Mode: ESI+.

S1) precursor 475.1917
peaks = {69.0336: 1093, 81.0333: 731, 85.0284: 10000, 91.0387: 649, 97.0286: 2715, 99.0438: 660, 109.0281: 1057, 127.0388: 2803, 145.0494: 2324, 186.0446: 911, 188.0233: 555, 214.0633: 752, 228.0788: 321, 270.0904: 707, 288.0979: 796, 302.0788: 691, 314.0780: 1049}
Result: Level 3: C20H27NO11 | [M+NH4]+ | amygdalin or isomer | N#CC(OC1OC(COC2OC(CO)C(O)C(O)C2O)C(O)C(O)C1O)c1ccccc1.
Assigned peaks: 145.0494 = C6H9O4+; 127.0388 = C6H7O3+; 109.0281 = C6H5O2+; 99.0438 = C5H7O2+; 97.0286 = C5H5O2+; 91.0387 = C3H7O3+; 85.0284 = C4H5O2+; 81.0333 = C5H5O+; 69.0336 = C4H5O+

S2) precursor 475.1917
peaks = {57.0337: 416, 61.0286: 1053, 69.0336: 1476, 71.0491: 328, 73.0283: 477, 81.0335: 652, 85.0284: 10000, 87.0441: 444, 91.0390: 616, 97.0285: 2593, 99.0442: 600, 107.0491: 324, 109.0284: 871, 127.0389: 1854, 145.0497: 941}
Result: [M+NH4]+, C20H27NO11, N#CC(OC1OC(COC2OC(CO)C(O)C(O)C2O)C(O)C(O)C1O)c1ccccc1, amygdalin [level 2] No standard was run, so an isomer is possible. (Organic oxygen compounds > Organooxygen compounds).
Assigned peaks: 145.0497 = C6H9O4+; 127.0389 = C6H7O3+; 109.0284 = C6H5O2+; 107.0491 = C7H7O+; 99.0442 = C5H7O2+; 97.0285 = C5H5O2+; 91.0390 = C3H7O3+; 87.0441 = C4H7O2+; 85.0284 = C4H5O2+; 81.0335 = C5H5O+; 73.0283 = C3H5O2+; 71.0491 = C4H7O+; 69.0336 = C4H5O+; 61.0286 = C2H5O2+; 57.0337 = C3H5O+

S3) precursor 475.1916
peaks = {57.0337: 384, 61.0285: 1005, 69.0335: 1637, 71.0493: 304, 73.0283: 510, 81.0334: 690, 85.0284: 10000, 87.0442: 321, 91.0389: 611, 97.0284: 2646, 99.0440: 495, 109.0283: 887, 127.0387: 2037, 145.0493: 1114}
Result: Neutral formula C20H27NO11 ([M+NH4]+); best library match amygdalin, SMILES N#CC(OC1OC(COC2OC(CO)C(O)C(O)C2O)C(O)C(O)C1O)c1ccccc1. Stereochemistry is not determined.
Assigned peaks: 145.0493 = C6H9O4+; 127.0387 = C6H7O3+; 109.0283 = C6H5O2+; 99.0440 = C5H7O2+; 97.0284 = C5H5O2+; 91.0389 = C3H7O3+; 87.0442 = C4H7O2+; 85.0284 = C4H5O2+; 81.0334 = C5H5O+; 73.0283 = C3H5O2+; 71.0493 = C4H7O+; 69.0335 = C4H5O+; 61.0285 = C2H5O2+; 57.0337 = C3H5O+
